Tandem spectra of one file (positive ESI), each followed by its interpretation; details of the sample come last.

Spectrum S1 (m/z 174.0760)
132.0656[100] C5H10NO3+ (loss of C2H2O), 128.0707[80] C6H10NO2+ (loss of CH2O2), 114.0553[42] C5H8NO2+ (loss of C2H4O2), 142.0499[35] C6H8NO3+ (loss of CH4O), 100.0397[33] C4H6NO2+ (loss of C3H6O2), 156.0655[31] C7H10NO3+ (loss of H2O), 96.0449[18] C5H6NO+ (loss of C2H6O3), 86.0606[16] C4H8NO+ (loss of C3H4O3), 174.0763[14] precursor, 88.0763[11] C4H10NO+ (loss of C3H2O3), 139.0754[9], 98.0605[9] C5H8NO+ (loss of C2H4O3), 97.0653[9] C6H9O+ (loss of CH3NO3), 97.0289[7] C5H5O2+ (loss of C2H7NO2), 157.0862[6], 111.0448[6] C6H7O2+ (loss of CH5NO2), 142.0867[5], 110.0604[5] C6H8NO+ (loss of CH2O2 + H2O), 156.1020[5], 83.0498[4] C5H7O+ (loss of C2H5NO3), 100.0763[4] C5H10NO+ (loss of C2H2O3), 111.0809[4], 115.0393[4], 85.0653[3], 118.0506[3], 114.0918[3], 82.0295[3], 84.0449[3]
ID: C7H12NO4+; most likely C7H11NO4 as [M+H]+. No structure assigned. Confidence 0.97. Retention 1.1 min.

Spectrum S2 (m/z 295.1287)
295.1299[100] precursor, 277.1186[26] C14H17N2O4+ (loss of H2O), 126.0553[12] C6H8NO2+ (loss of C8H11NO3), 218.1016[9], 249.1236[9] C13H17N2O3+ (loss of CH2O2), 138.0548[8] C7H8NO2+ (loss of C7H11NO3), 278.1032[6] C14H16NO5+ (loss of NH3), 259.1071[6], 233.1286[6] C13H17N2O2+ (loss of CH2O3), 168.0652[5] C8H10NO3+ (loss of C6H9NO2), 263.1027[5] C13H15N2O4+ (loss of CH4O), 277.0819[5], 251.1393[5] C13H19N2O3+ (loss of CO2), 124.0761[5] C7H10NO+ (loss of C7H9NO4), 232.0979[5] C13H14NO3+ (loss of CH5NO2), 200.0919[4] C9H14NO4+ (loss of C5H5NO), 231.1136[4] C13H15N2O2+ (loss of CH2O2 + H2O), 98.0604[4] C5H8NO+ (loss of C9H11NO4), 111.0447[4] C6H7O2+ (loss of C8H12N2O3), 205.0973[4] C11H13N2O2+ (loss of C3H6O3), 235.1099[4], 140.0708[4] C7H10NO2+ (loss of C7H9NO3), 234.1128[3] C13H16NO3+ (loss of CH3NO2), 125.0597[3] C7H9O2+ (loss of C7H10N2O3), 150.0773[3] C5H12NO4+ (loss of C9H7NO), 141.0554[3] C7H9O3+ (loss of C7H10N2O2), 190.0870[3] C11H12NO2+ (loss of C3H7NO3), 233.0924[3] C12H13N2O3+ (loss of C2H6O2), 182.0813[3] C9H12NO3+ (loss of C5H7NO2), 123.0799[3] C8H11O+ (loss of C6H8N2O4), 249.0863[3], 277.1507[3], 97.0290[3] C5H5O2+ (loss of C9H14N2O3), 176.0703[3] C10H10NO2+ (loss of C4H9NO3), 172.0741[3], 204.1037[3]
ID: Composition C14H19N2O5+; not identified further. Confidence 1.00. Retention 1.1 min.

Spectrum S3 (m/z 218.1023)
138.0550[100] C7H8NO2+ (loss of C2H8O3), 126.0551[62] C6H8NO2+ (loss of C3H8O3), 84.0449[28] C4H6NO+ (loss of C5H10O4), 158.0812[28] C7H12NO3+ (loss of C2H4O2), 168.0657[25] C8H10NO3+ (loss of CH6O2), 85.0290[25] C4H5O2+ (loss of C5H11NO3), 140.0707[19] C7H10NO2+ (loss of C2H6O3), 98.0605[19] C5H8NO+ (loss of C4H8O4), 96.0448[14] C5H6NO+ (loss of C4H10O4), 200.0922[13] C9H14NO4+ (loss of H2O), 144.0657[12] C6H10NO3+ (loss of C3H6O2), 182.0807[11] C9H12NO3+ (loss of 2 H2O), 99.0446[11] C5H7O2+ (loss of C4H9NO3), 186.0761[10] C8H12NO4+ (loss of CH4O), 141.0545[10] C7H9O3+ (loss of C2H7NO2), 111.0444[7] C6H7O2+ (loss of C3H9NO3), 113.0600[7] C6H9O2+ (loss of C3H7NO3), 174.0555[7], 159.0654[6] C7H11O4+ (loss of C2H5NO), 168.1021[6], 128.0710[6] C6H10NO2+ (loss of C3H6O3), 112.0761[6] C6H10NO+ (loss of C3H6O4), 183.1015[6], 108.0449[6] C6H6NO+ (loss of C3H10O4), 125.0600[5] C7H9O2+ (loss of C2H7NO3), 83.0498[5] C5H7O+ (loss of C4H9NO4), 97.0653[5] C6H9O+ (loss of C3H7NO4), 109.0288[5] C6H5O2+ (loss of C3H11NO3), 110.0607[4] C6H8NO+ (loss of C3H8O4), 155.0703[4] C8H11O3+ (loss of CH5NO2), 114.0553[4] C5H8NO2+ (loss of C4H8O3), 183.0656[4] C9H11O4+ (loss of H2O + NH3), 97.0290[4], 158.0605[4], 116.0711[4], 127.0393[4]
ID: Composition C9H16NO5+; not identified further. Confidence 1.00. Retention 1.1 min.

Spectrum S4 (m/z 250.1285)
138.0550[100] C7H8NO2+ (loss of C3H12O4), 126.0551[55] C6H8NO2+ (loss of C4H12O4), 218.1019[39] C9H16NO5+ (loss of CH4O), 200.0913[30] C9H14NO4+ (loss of CH6O2), 168.0655[27] C8H10NO3+ (loss of C2H10O3), 232.0971[27], 140.0708[24] C7H10NO2+ (loss of C3H10O4), 182.0813[23] C9H12NO3+ (loss of CH8O3), 98.0605[19] C5H8NO+ (loss of C5H12O5), 141.0547[19] C7H9O3+ (loss of C3H11NO3), 84.0450[18] C4H6NO+ (loss of C6H14O5), 111.0445[16] C6H7O2+ (loss of C4H13NO4), 158.0809[15] C7H12NO3+ (loss of C3H8O3), 186.0762[14] C8H12NO4+ (loss of C2H8O2), 204.1022[14], 96.0448[14] C5H6NO+ (loss of C5H14O5), 124.0759[13] C7H10NO+ (loss of C3H10O5), 144.0656[11] C6H10NO3+ (loss of C4H10O3), 206.1178[9], 232.1172[9], 190.0869[8], 99.0446[8] C5H7O2+ (loss of C5H13NO4), 128.0708[7] C6H10NO2+ (loss of C4H10O4), 85.0291[7] C4H5O2+ (loss of C6H15NO4), 90.0555[7] C3H8NO2+ (loss of C7H12O4), 113.0601[7] C6H9O2+ (loss of C4H11NO4), 156.0659[6] C7H10NO3+ (loss of C3H10O3), 97.0290[6] C5H5O2+ (loss of C5H15NO4), 110.0606[6] C6H8NO+ (loss of C4H12O5), 215.0915[5] C10H15O5+ (loss of H2O + NH3), 83.0498[5] C5H7O+ (loss of C5H13NO5), 112.0761[5] C6H10NO+ (loss of C4H10O5), 150.0546[5] C8H8NO2+ (loss of C2H12O4), 176.1073[5], 164.0702[5] C9H10NO2+ (loss of CH10O4), 146.0968[5]
ID: C10H20NO6+; most likely C10H19NO6 as [M+H]+. No structure assigned. Likely class: Organooxygen compounds. Confidence 0.91. Retention 1.1 min.

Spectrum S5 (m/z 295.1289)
295.1295[100] precursor, 277.1186[25] C14H17N2O4+ (loss of H2O), 138.0548[16] C7H8NO2+ (loss of C7H11NO3), 218.1014[11], 263.1024[10] C13H15N2O4+ (loss of CH4O), 168.0657[10] C8H10NO3+ (loss of C6H9NO2), 126.0548[8] C6H8NO2+ (loss of C8H11NO3), 278.1031[7] C14H16NO5+ (loss of NH3), 277.0806[6], 249.1238[6] C13H17N2O3+ (loss of CH2O2), 231.1115[5], 232.0974[5] C13H14NO3+ (loss of CH5NO2), 200.0919[5] C9H14NO4+ (loss of C5H5NO), 235.1083[5] C12H15N2O3+ (loss of C2H4O2), 124.0760[4] C7H10NO+ (loss of C7H9NO4), 245.0910[4], 186.0765[4] C8H12NO4+ (loss of C6H7NO), 110.0605[4] C6H8NO+ (loss of C8H11NO4), 127.0398[4] C6H7O3+ (loss of C8H12N2O2), 233.1283[4] C13H17N2O2+ (loss of CH2O3), 259.1063[4], 80.9483[4], 218.0828[3], 140.0705[3] C7H10NO2+ (loss of C7H9NO3), 250.1057[3], 113.0601[3] C6H9O2+ (loss of C8H10N2O3), 234.1121[3] C13H16NO3+ (loss of CH3NO2), 251.1403[3] C13H19N2O3+ (loss of CO2), 171.0806[3] C12H11O+ (loss of C2H8N2O4), 164.9200[3], 93.0702[3] C7H9+, 111.0444[3] C6H7O2+ (loss of C8H12N2O3), 277.1507[3], 150.0782[3] C8H10N2O+•, 99.0446[3] C5H7O2+ (loss of C9H12N2O3), 263.1383[3]
ID: Composition C14H19N2O5+; not identified further. Confidence 0.98. Retention 0.8 min.

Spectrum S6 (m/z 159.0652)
85.0289[100] C4H5O2+ (loss of C3H6O2), 99.0445[96] C5H7O2+ (loss of C2H4O2), 159.0655[94] precursor, 113.0600[53] C6H9O2+ (loss of CH2O2), 81.0341[38] C5H5O+ (loss of C2H6O3), 127.0392[38] C6H7O3+ (loss of CH4O), 97.0288[32] C5H5O2+ (loss of C2H6O2), 84.9603[30], 141.0549[30] C7H9O3+ (loss of H2O), 114.0552[28], 117.9908[24], 109.0285[21] C6H5O2+ (loss of CH6O2), 136.0013[19], 90.9771[15], 115.0392[14] C5H7O3+ (loss of C2H4O), 111.0443[14] C6H7O2+ (loss of CH4O2), 117.0551[13] C5H9O3+ (loss of C2H2O), 100.0759[13], 114.0916[12], 83.0497[12] C5H7O+ (loss of C2H4O3), 95.0498[11] C6H7O+ (loss of CH2O2 + H2O), 76.9288[11], 75.0446[10] C3H7O2+ (loss of C4H4O2), 85.0654[10] C5H9O+ (loss of C2H2O3), 130.9823[10], 95.0860[9], 85.9637[9], 144.9980[9], 141.0906[8], 123.0446[8] C7H7O2+ (loss of 2 H2O), 131.0192[7], 87.0448[6] C4H7O2+ (loss of C3H4O2), 102.9706[6], 128.9509[6], 101.0232[6] C4H5O3+ (loss of C3H6O), 116.9667[6]
ID: Composition C7H11O4+; not identified further. Confidence 1.00. Retention 0.8 min.

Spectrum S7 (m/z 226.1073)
127.0392[100] C6H7O3+ (loss of C5H9NO), 85.0290[96] C4H5O2+ (loss of C7H11NO2), 159.0652[77] C7H11O4+ (loss of C4H5N), 226.1066[72] precursor, 145.0496[70] C6H9O4+ (loss of C5H7N), 177.0759[64], 99.0445[56] C5H7O2+ (loss of C6H9NO2), 87.0446[29] C4H7O2+ (loss of C7H9NO2), 141.0546[27] C7H9O3+ (loss of C4H7NO), 97.0289[24] C5H5O2+ (loss of C6H11NO2), 208.0952[23], 194.0447[22], 105.0551[18] C4H9O3+ (loss of C7H7NO), 103.0759[17] C5H11O2+ (loss of C6H5NO2), 208.0599[16], 180.1015[16] C10H14NO2+ (loss of CH2O2), 89.0604[15] C4H9O2+ (loss of C7H7NO2), 113.0599[14] C6H9O2+ (loss of C5H7NO2), 81.0341[13] C5H5O+ (loss of C6H11NO3), 109.0288[13] C6H5O2+ (loss of C5H11NO2), 75.0446[13] C3H7O2+ (loss of C8H9NO2), 166.0862[13] C9H12NO2+ (loss of C2H4O2), 208.1319[13], 167.0818[11], 117.0544[11] C5H9O3+ (loss of C6H7NO), 124.0390[11] C6H6NO2+ (loss of C5H10O2), 181.0523[10], 194.0809[9] C10H12NO3+ (loss of CH4O), 129.0544[9] C6H9O3+ (loss of C5H7NO), 136.0751[8] C8H10NO+ (loss of C3H6O3), 137.0593[8] C8H9O2+ (loss of C3H7NO2), 131.0700[7] C6H11O3+ (loss of C5H5NO), 111.0439[7] C6H7O2+ (loss of C5H9NO2), 190.0855[7], 148.0751[7] C9H10NO+ (loss of C2H6O3), 83.0495[6] C5H7O+ (loss of C6H9NO3)
ID: Formula C11H15NO4 ([M+H]+), rings plus double bonds: 5. No structure assigned. Retention 1.0 min.

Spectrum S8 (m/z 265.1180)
265.1197[100] precursor, 188.0919[21] C8H14NO4+ (loss of C5H3N), 247.1079[19] C13H15N2O3+ (loss of H2O), 170.0813[17] C8H12NO3+ (loss of C5H5NO), 130.0500[8] C5H8NO3+ (loss of C8H9NO), 126.0550[7] C6H8NO2+ (loss of C7H9NO2), 128.0706[7] C6H10NO2+ (loss of C7H7NO2), 247.1427[7], 84.0449[5] C4H6NO+ (loss of C9H11NO3), 111.0446[5] C6H7O2+ (loss of C7H10N2O2), 248.0919[5] C13H14NO4+ (loss of NH3), 219.1133[5] C12H15N2O2+ (loss of CH2O2), 85.0291[4] C4H5O2+ (loss of C9H12N2O2), 220.0969[3] C12H14NO3+ (loss of CH3NO), 83.0497[3] C5H7O+ (loss of C8H10N2O3), 220.1180[3], 221.1294[3] C12H17N2O2+ (loss of CO2), 205.0986[3] C11H13N2O2+ (loss of C2H4O2), 110.0605[2] C6H8NO+ (loss of C7H9NO3), 127.0398[2] C6H7O3+ (loss of C7H10N2O), 237.1232[2] C12H17N2O3+ (loss of CO), 203.1187[2] C12H15N2O+ (loss of CH2O3), 247.0721[2], 152.0706[2] C8H10NO2+ (loss of C5H7NO2), 233.0924[2] C12H13N2O3+ (loss of CH4O), 136.0755[2] C8H10NO+ (loss of C5H7NO3), 229.0983[2] C13H13N2O2+ (loss of 2 H2O), 233.1233[2], 99.0449[2] C5H7O2+ (loss of C8H10N2O2), 221.0924[2] C11H13N2O3+ (loss of C2H4O), 144.0654[2] C6H10NO3+ (loss of C7H7NO), 191.1188[2] C11H15N2O+ (loss of C2H2O3), 129.0661[2] C5H9N2O2+ (loss of C8H8O2), 159.0810[2] C11H11O+ (loss of C2H6N2O3), 139.0396[2] C7H7O3+ (loss of C6H10N2O), 179.0819[1] C9H11N2O2+ (loss of C4H6O2)
ID: Composition C13H17N2O4+; not identified further. Confidence 0.99. Retention 1.1 min.

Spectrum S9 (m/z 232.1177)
140.0705[100] C7H10NO2+ (loss of C3H8O3), 138.0550[99] C7H8NO2+ (loss of C3H10O3), 126.0551[75] C6H8NO2+ (loss of C4H10O3), 98.0607[66] C5H8NO+ (loss of C5H10O4), 111.0441[59] C6H7O2+ (loss of C4H11NO3), 232.1140[54], 84.0449[38] C4H6NO+ (loss of C6H12O4), 182.0815[38] C9H12NO3+ (loss of CH6O2), 155.0705[30] C8H11O3+ (loss of C2H7NO2), 172.0971[30] C8H14NO3+ (loss of C2H4O2), 112.0763[29] C6H10NO+ (loss of C4H8O4), 215.0914[28] C10H15O5+ (loss of NH3), 158.0813[28] C7H12NO3+ (loss of C3H6O2), 128.0708[27] C6H10NO2+ (loss of C4H8O3), 141.0549[27] C7H9O3+ (loss of C3H9NO2), 200.0923[27] C9H14NO4+ (loss of CH4O), 151.0759[25] C9H11O2+ (loss of CH7NO3), 214.1070[25] C10H16NO4+ (loss of H2O), 85.0290[25] C4H5O2+ (loss of C6H13NO3), 154.0866[25] C8H12NO2+ (loss of C2H6O3), 83.0498[24] C5H7O+ (loss of C5H11NO4), 95.0497[23] C6H7O+ (loss of C4H11NO4), 113.0599[22] C6H9O2+ (loss of C4H9NO3), 104.0709[22] C4H10NO2+ (loss of C6H8O3), 168.0660[20] C8H10NO3+ (loss of C2H8O2), 197.0813[20] C10H13O4+ (loss of H2O + NH3), 197.1173[19], 125.0597[18] C7H9O2+ (loss of C3H9NO3), 196.0975[18] C10H14NO3+ (loss of 2 H2O), 152.0706[18] C8H10NO2+ (loss of C2H8O3), 96.0450[17] C5H6NO+ (loss of C5H12O4), 214.0502[17], 110.0603[17] C6H8NO+ (loss of C4H10O4), 208.9550[16], 170.0812[15] C8H12NO3+ (loss of C2H6O2), 123.0443[15] C7H7O2+ (loss of C3H11NO3)
ID: Composition C10H18NO5+; not identified further. Confidence 1.00. Retention 1.1 min.

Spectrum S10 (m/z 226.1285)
127.0392[100] C6H7O3+ (loss of C2H13NO3), 85.0289[77] C4H5O2+ (loss of C4H15NO4), 159.0652[66] C7H11O4+ (loss of CH9NO2), 145.0495[60] C6H9O4+ (loss of C2H11NO2), 177.0757[51] C7H13O5+ (loss of CH7NO), 99.0445[51] C5H7O2+ (loss of C3H13NO4), 87.0446[28] C4H7O2+ (loss of C4H13NO4), 141.0544[21] C7H9O3+ (loss of CH11NO3), 97.0288[21] C5H5O2+ (loss of C3H15NO4), 105.0550[18] C4H9O3+ (loss of C4H11NO3), 208.0602[17], 208.0954[14], 194.0446[14], 113.0599[12] C6H9O2+ (loss of C2H11NO4), 166.0857[12], 75.0447[11] C3H7O2+ (loss of C5H13NO4), 129.0550[10] C6H9O3+ (loss of C2H11NO3), 109.0286[10] C6H5O2+ (loss of C2H15NO4), 208.1320[10], 180.1004[10], 103.0756[9] C5H11O2+ (loss of C3H9NO4), 124.0398[9], 81.0336[9] C5H5O+ (loss of C3H15NO5), 89.0597[8] C4H9O2+ (loss of C4H11NO4), 167.0805[7], 117.0542[7] C5H9O3+ (loss of C3H11NO3), 209.0910[7], 166.1217[6], 180.0644[6], 111.0437[6] C6H7O2+ (loss of C2H13NO4), 138.0540[6], 194.0797[6], 124.0752[5], 161.9688[5], 103.0388[5] C4H7O3+ (loss of C4H13NO3), 164.0691[5]
ID: C8H20NO6+; most likely C8H16O6 as [M+NH4]+. No structure assigned. Likely class: Organooxygen compounds. Confidence 0.97. Retention 1.0 min.

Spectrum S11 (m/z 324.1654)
292.1395[100] C12H22NO7+ (loss of CH4O), 130.0864[61] C6H12NO2+ (loss of C7H14O6), 87.0446[25] C4H7O2+, 274.1279[22], 116.0712[21] C5H10NO2+, 307.1279[21], 178.1071[20] C7H16NO4+ (loss of C6H10O4), 146.0811[17] C6H12NO3+ (loss of C7H14O5), 160.0972[17] C7H14NO3+ (loss of C6H12O5), 98.0606[13] C5H8NO+, 306.1015[10], 111.0445[10] C6H7O2+, 124.0755[9] C7H10NO+, 94.0657[9] C6H8N+, 144.1019[9] C7H14NO2+ (loss of C6H12O6), 279.1352[9], 110.0602[8] C6H8NO+, 97.0289[8] C5H5O2+, 149.0229[8] C8H5O3+ (loss of C5H21NO5), 158.0815[7] C7H12NO3+ (loss of C6H14O5), 307.0931[7], 84.0449[7] C4H6NO+, 306.1350[7], 85.0292[7] C4H5O2+, 127.0397[7] C6H7O3+ (loss of C7H19NO5), 83.0500[7] C5H7O+, 172.0970[7] C8H14NO3+ (loss of C5H12O5), 190.0501[7], 164.0707[7] C9H10NO2+ (loss of C4H16O6), 260.1130[6] C11H18NO6+ (loss of C2H8O2), 113.0604[6] C6H9O2+, 278.1079[6], 118.0865[6] C5H12NO2+, 139.0393[6] C7H7O3+ (loss of C6H19NO5), 135.0802[6] C9H11O+ (loss of C4H15NO7), 86.0604[6] C4H8NO+
ID: C13H26NO8+; most likely C13H25NO8 as [M+H]+. No structure assigned. Likely class: Organooxygen compounds. Confidence 0.95. Retention 0.9 min.

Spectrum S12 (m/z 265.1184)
265.1197[100] precursor, 247.1080[24] C13H15N2O3+ (loss of H2O), 130.0499[11] C5H8NO3+ (loss of C8H9NO), 170.0812[9] C8H12NO3+ (loss of C5H5NO), 188.0914[9] C8H14NO4+ (loss of C5H3N), 247.1441[8], 219.1149[5], 126.0551[5] C6H8NO2+ (loss of C7H9NO2), 111.0446[4] C6H7O2+ (loss of C7H10N2O2), 233.0923[4] C12H13N2O3+ (loss of CH4O), 248.0921[4] C13H14NO4+ (loss of NH3), 84.0450[4] C4H6NO+ (loss of C9H11NO3), 220.0972[4] C12H14NO3+ (loss of CH3NO), 128.0709[3] C6H10NO2+ (loss of C7H7NO2), 91.0548[3] C7H7+ (loss of C6H10N2O4), 127.0391[3] C6H7O3+ (loss of C7H10N2O), 203.0553[3], 221.1283[3] C12H17N2O2+ (loss of CO2), 227.9365[3], 203.1182[3] C12H15N2O+ (loss of CH2O3), 85.0289[2] C4H5O2+ (loss of C9H12N2O2), 237.1232[2] C12H17N2O3+ (loss of CO), 136.0757[2] C8H10NO+ (loss of C5H7NO3), 247.0705[2], 229.0980[2] C13H13N2O2+ (loss of 2 H2O), 110.0602[2] C6H8NO+ (loss of C7H9NO3), 164.9202[2], 80.9485[2], 177.1025[2] C10H13N2O+ (loss of C3H4O3), 99.0443[2] C5H7O2+ (loss of C8H10N2O2), 205.0988[2], 173.0963[2] C12H13O+ (loss of CH4N2O3), 97.0289[2] C5H5O2+ (loss of C8H12N2O2), 206.0816[2] C11H12NO3+ (loss of C2H5NO), 219.1492[2], 166.9160[2]
ID: Composition C13H17N2O4+; not identified further. Confidence 1.00. Retention 0.8 min.

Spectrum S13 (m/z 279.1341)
279.1353[100] precursor, 149.0234[28] C8H5O3+ (loss of C6H14N2O), 247.1076[17] C13H15N2O3+ (loss of CH4O), 261.1235[17] C14H17N2O3+ (loss of H2O), 164.9205[8], 147.0917[6] C9H11N2+ (loss of C5H8O4), 262.1060[4], 203.1180[4] C12H15N2O+ (loss of C2H4O3), 233.1293[4] C13H17N2O2+ (loss of CH2O2), 247.0721[4], 163.0869[3] C9H11N2O+ (loss of C5H8O3), 235.1433[3], 247.1454[3], 261.0866[3], 234.1129[3] C13H16NO3+ (loss of CH3NO), 229.0980[3] C13H13N2O2+ (loss of CH6O2), 127.0392[2] C6H7O3+ (loss of C8H12N2O), 261.1593[2], 219.1136[2] C12H15N2O2+ (loss of C2H4O2), 216.1023[2] C13H14NO2+ (loss of CH5NO2), 80.9485[2], 217.1342[2] C13H17N2O+ (loss of CH2O3), 215.1184[2] C13H15N2O+ (loss of CH2O2 + H2O), 243.1133[2] C14H15N2O2+ (loss of 2 H2O), 111.0444[2] C6H7O2+ (loss of C8H12N2O2), 166.9163[1], 170.0809[1] C8H12NO3+ (loss of C6H7NO), 124.0759[1] C7H10NO+ (loss of C7H9NO3), 188.1078[1] C12H14NO+ (loss of C2H5NO3), 262.0701[1], 201.1042[1], 190.1235[1] C12H16NO+ (loss of C2H3NO3), 137.0603[1] C8H9O2+ (loss of C6H10N2O2), 229.1349[1], 202.1093[1], 233.0948[1]
ID: Composition C14H19N2O4+; not identified further. Confidence 0.97. Retention 0.7 min.

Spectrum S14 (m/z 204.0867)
138.0550[100] C7H8NO2+ (loss of CH6O3), 126.0551[59] C6H8NO2+ (loss of C2H6O3), 144.0655[46] C6H10NO3+ (loss of C2H4O2), 84.0450[27] C4H6NO+ (loss of C4H8O4), 98.0605[16] C5H8NO+ (loss of C3H6O4), 96.0448[15] C5H6NO+ (loss of C3H8O4), 168.0656[15] C8H10NO3+ (loss of 2 H2O), 186.0766[10] C8H12NO4+ (loss of H2O), 85.0290[9] C4H5O2+ (loss of C4H9NO3), 97.0288[8] C5H5O2+ (loss of C3H9NO3), 127.0391[6] C6H7O3+ (loss of C2H7NO2), 109.0286[5] C6H5O2+ (loss of C2H9NO3), 162.0760[4], 126.0912[4]
ID: Composition C8H14NO5+; not identified further. Possibly formed in the source. Confidence 1.00. Retention 0.9 min.

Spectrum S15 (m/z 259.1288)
259.1288[100] precursor, 244.1054[22] C10H16N2O5+•, 184.0844[13] C8H12N2O3+•, 213.0871[7] C9H13N2O4+ (loss of C2H6O), 223.1079[4] C11H15N2O3+ (loss of 2 H2O), 185.0924[3] C8H13N2O3+ (loss of C3H6O2), 212.0791[3] C9H12N2O4+•, 199.1075[2] C9H15N2O3+ (loss of C2H4O2), 241.1174[1], 211.1076[1] C10H15N2O3+ (loss of CH4O2), 151.0865[1] C8H11N2O+ (loss of C3H8O4), 170.0813[1] C8H12NO3+ (loss of C3H7NO2), 208.0841[1], 163.0866[1], 153.0655[1]
ID: C11H19N2O5+; most likely C11H18N2O5 as [M+H]+. No structure assigned. Confidence 1.00. Retention 0.9 min.
Possible structures for C11H18N2O5 [M+H]+ (probability): aplysiapalythine C, CN=C1CC(O)(CO)CC(NCC(=O)O)=C1OC (29%); COC1=C(NC=C(O)CO)CC(O)(CO)CC1=N (in silico) (6%); something else (65%)

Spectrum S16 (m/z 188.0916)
128.0707[100] C6H10NO2+ (loss of C2H4O2), 146.0811[45] C6H12NO3+ (loss of C2H2O), 84.0450[42] C4H6NO+ (loss of C4H8O3), 111.0443[37] C6H7O2+ (loss of C2H7NO2), 126.0551[36] C6H8NO2+ (loss of C2H6O2), 170.0811[30] C8H12NO3+ (loss of H2O), 114.0553[27] C5H8NO2+ (loss of C3H6O2), 156.0656[21] C7H10NO3+ (loss of CH4O), 83.0497[19] C5H7O+ (loss of C3H7NO3), 188.0919[19] precursor, 110.0604[15] C6H8NO+ (loss of C2H6O3), 86.0606[15] C4H8NO+ (loss of C4H6O3), 85.0289[11] C4H5O2+ (loss of C4H9NO2), 142.0863[10] C7H12NO2+ (loss of CH2O2), 96.0449[8] C5H6NO+ (loss of C3H8O3), 98.0605[7] C5H8NO+ (loss of C3H6O3), 129.0549[7] C6H9O3+ (loss of C2H5NO), 82.0657[6] C5H8N+ (loss of C3H6O4), 100.0762[6] C5H10NO+ (loss of C3H4O3), 152.0707[6] C8H10NO2+ (loss of 2 H2O), 97.0286[3], 100.0398[3]
ID: Composition C8H14NO4+; not identified further. Likely class: Organooxygen compounds. Possibly formed in the source. Confidence 1.00. Retention 1.1 min.

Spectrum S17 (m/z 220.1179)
128.0708[100] C6H10NO2+ (loss of C3H8O3), 170.0812[95] C8H12NO3+ (loss of CH6O2), 111.0444[73] C6H7O2+ (loss of C3H11NO3), 188.0918[55] C8H14NO4+ (loss of CH4O), 85.0290[48] C4H5O2+ (loss of C5H13NO3), 126.0551[35] C6H8NO2+ (loss of C3H10O3), 110.0603[29] C6H8NO+ (loss of C3H10O4), 83.0497[28] C5H7O+ (loss of C4H11NO4), 84.0450[25] C4H6NO+ (loss of C5H12O4), 146.0812[23] C6H12NO3+ (loss of C3H6O2), 129.0547[19] C6H9O3+ (loss of C3H9NO2), 152.0707[14] C8H10NO2+ (loss of CH8O3), 86.0606[12] C4H8NO+ (loss of C5H10O4), 114.0553[10] C5H8NO2+ (loss of C4H10O3), 82.0658[10] C5H8N+ (loss of C4H10O5), 156.0658[7] C7H10NO3+ (loss of C2H8O2), 113.0598[7] C6H9O2+ (loss of C3H9NO3), 97.0289[6] C5H5O2+ (loss of C4H13NO3), 142.0866[6] C7H12NO2+ (loss of C2H6O3), 138.0554[6] C7H8NO2+ (loss of C2H10O3), 188.1272[6], 99.0446[6] C5H7O2+ (loss of C4H11NO3), 125.0602[6] C7H9O2+ (loss of C2H9NO3), 98.0605[5] C5H8NO+ (loss of C4H10O4), 202.1068[5], 100.0762[4] C5H10NO+ (loss of C4H8O4), 112.0759[4], 124.0760[4], 96.0449[4], 97.0653[4], 185.0815[3], 140.0706[3], 153.0549[3]
ID: C9H18NO5+; most likely C9H17NO5 as [M+H]+. No structure assigned. Likely class: Organooxygen compounds. Confidence 0.99. Retention 1.0 min.

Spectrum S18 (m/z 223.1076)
223.1077[100] precursor, 149.0234[65] C8H5O3+ (loss of C3H10N2), 205.0972[23] C11H13N2O2+ (loss of H2O), 117.0549[23] C5H9O3+ (loss of C6H6N2), 177.0543[14] C10H9O3+ (loss of CH6N2), 177.1030[8] C10H13N2O+ (loss of CH2O2), 179.0814[5] C9H11N2O2+ (loss of C2H4O), 205.0605[5], 206.0810[5] C11H12NO3+ (loss of NH3), 99.0443[4] C5H7O2+ (loss of C6H8N2O), 87.0444[4] C4H7O2+ (loss of C7H8N2O), 163.0864[4] C9H11N2O+ (loss of C2H4O2), 164.0708[4] C9H10NO2+ (loss of C2H5NO), 178.0857[3], 101.0599[3] C5H9O2+ (loss of C6H6N2O), 129.0544[3] C6H9O3+ (loss of C5H6N2), 136.0757[3] C8H10NO+ (loss of C3H5NO2), 195.1125[3] C10H15N2O2+ (loss of CO), 127.0387[3] C6H7O3+ (loss of C5H8N2), 205.1337[3], 181.0968[3] C9H13N2O2+ (loss of C2H2O), 135.0805[3] C9H11O+ (loss of C2H4N2O2), 161.1068[2], 111.0443[2], 179.1180[2], 95.0493[2], 103.0388[2]
ID: Composition C11H15N2O3+; not identified further. Confidence 1.00. Retention 1.1 min.

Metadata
Acquired on: Q Exactive
Run type: pooled QC
Method: acidic mobile phase
Title: 2D-DOM I
